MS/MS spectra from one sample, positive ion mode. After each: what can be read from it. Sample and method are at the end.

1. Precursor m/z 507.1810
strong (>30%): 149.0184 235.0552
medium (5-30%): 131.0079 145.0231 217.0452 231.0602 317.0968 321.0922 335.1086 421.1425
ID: Unassigned. tR 4.5 min.

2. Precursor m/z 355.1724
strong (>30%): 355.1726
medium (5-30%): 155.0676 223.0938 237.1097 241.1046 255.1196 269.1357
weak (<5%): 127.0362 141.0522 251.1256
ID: Ion C16H28NaO7+, likely [M+Na]+ of C16H28O7; structure open. (p = 0.95). tR 4.4 min.
Fragment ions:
127.0362: C4H8NaO3+
141.0522: C5H10NaO3+
155.0676: C6H12NaO3+
223.0938: C10H16NaO4+ (loss of C6H12O3)
237.1097: C11H18NaO4+ (loss of C5H10O3)
241.1046: C10H18NaO5+ (loss of C6H10O2)
251.1256: C12H20NaO4+ (loss of C4H8O3)
255.1196: C11H20NaO5+ (loss of C5H8O2)
269.1357: C12H22NaO5+ (loss of C4H6O2)
355.1726: precursor

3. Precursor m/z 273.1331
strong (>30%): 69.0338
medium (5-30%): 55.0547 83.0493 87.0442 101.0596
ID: Ion C13H21O6+, likely [M+H]+ of C13H20O6; structure open. (p = 0.76). tR 4.6 min.
Fragment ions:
55.0547: C4H7+
69.0338: C4H5O+
83.0493: C5H7O+ (loss of C8H14O5)
87.0442: C4H7O2+ (loss of C9H14O4)
101.0596: C5H9O2+ (loss of C8H12O4)
Ranked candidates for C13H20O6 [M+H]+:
CC1CCC(=O)OC(C)CC(=O)OC(C)CC(=O)O1 (in silico), p=15%
CC1CC(=O)OC(CCCC2OC(=O)CC(C)O2)O1, p=11%
CCC1CC(=O)OC(C)CC(=O)OC(C)CC(=O)O1, p=5%
C=C(C)C(=O)OCC(CO)(CO)COC(=O)C(=C)C, p=4%
not listed, p=65%

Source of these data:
Source given for the study: environmental samples
MS platform: Q Exactive
Study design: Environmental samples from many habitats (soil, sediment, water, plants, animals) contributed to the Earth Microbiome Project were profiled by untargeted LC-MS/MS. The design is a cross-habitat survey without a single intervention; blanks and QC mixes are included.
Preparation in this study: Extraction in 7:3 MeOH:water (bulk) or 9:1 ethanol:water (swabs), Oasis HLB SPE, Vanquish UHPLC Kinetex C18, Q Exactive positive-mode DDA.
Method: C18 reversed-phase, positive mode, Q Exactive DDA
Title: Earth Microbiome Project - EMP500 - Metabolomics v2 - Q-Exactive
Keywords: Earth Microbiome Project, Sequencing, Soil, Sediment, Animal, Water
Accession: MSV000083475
